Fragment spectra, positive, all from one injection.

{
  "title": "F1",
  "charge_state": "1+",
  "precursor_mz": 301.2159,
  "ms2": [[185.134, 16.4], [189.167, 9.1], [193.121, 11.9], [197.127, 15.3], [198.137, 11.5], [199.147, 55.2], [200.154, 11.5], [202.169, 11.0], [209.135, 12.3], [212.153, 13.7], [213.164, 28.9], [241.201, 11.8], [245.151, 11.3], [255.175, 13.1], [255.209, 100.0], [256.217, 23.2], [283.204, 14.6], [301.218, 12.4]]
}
Composition C20H29O2+; not identified further. Possibly formed in the source. tR 393 s.
Peaks: 301.218 C20H29O2+ precursor; 283.204 C20H27O+ (loss of H2O); 256.217 C19H28+•; 255.209 C19H27+ (loss of CH2O2); 255.175 C18H23O+ (loss of C2H6O); 213.164 C16H21+ (loss of C4H8O2); 199.147 C15H19+; 193.121 C12H17O2+

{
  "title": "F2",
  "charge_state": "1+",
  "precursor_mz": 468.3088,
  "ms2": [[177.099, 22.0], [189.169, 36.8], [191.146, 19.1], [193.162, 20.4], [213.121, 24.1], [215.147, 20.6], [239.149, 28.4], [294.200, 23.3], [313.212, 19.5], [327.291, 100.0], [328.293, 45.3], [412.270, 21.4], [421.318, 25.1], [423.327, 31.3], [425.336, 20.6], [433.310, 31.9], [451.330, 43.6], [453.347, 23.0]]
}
Lipid: LPE 17:0 (C22H46NO7P, [M+H]+). tR 410 s.

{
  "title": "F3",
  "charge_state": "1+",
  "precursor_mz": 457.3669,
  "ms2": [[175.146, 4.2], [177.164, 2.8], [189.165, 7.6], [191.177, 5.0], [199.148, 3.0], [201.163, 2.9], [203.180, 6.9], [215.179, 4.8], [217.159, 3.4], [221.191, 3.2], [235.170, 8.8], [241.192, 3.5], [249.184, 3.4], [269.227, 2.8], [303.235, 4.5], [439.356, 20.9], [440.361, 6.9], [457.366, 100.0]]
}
Composition C30H49O3+; not identified further. Likely class: Prenol lipids. tR 413 s.
Possible structures for C30H48O3 [M+H]+ (probability): 0.09 Katonic acid, CC1(C(=O)O)CCC2(C)CCC3(C)C(=CCC4C5(C)CCC(O)C(C)(C)C5CCC43C)C2C1; 0.03 CC1(C)CCC2(C)C(O)C(=O)C3(C)C(=CCC4C5(C)CCC(O)C(C)(C)C5CCC43C)C2C1; 0.03 Oleanolic acid, CC1(C)CCC2(C(=O)O)CCC3(C)C(=CCC4C5(C)CCC(O)C(C)(C)C5CCC43C)C2C1; 0.85 other
Peaks: 457.366 C30H49O3+ precursor; 439.356 C30H47O2+ (loss of H2O); 269.227 C20H29+; 249.184 C16H25O2+; 235.170 C15H23O2+; 217.159 C15H21O+; 215.179 C16H23+; 203.180 C15H23+; 199.148 C15H19+; 177.164 C13H21+

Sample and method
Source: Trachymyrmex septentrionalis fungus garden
Acquired on: maXis
Material: fungus garden
Method: C18 reversed phase, ESI, maXis Q-TOF
Extract: dichloromethane/methanol
Title: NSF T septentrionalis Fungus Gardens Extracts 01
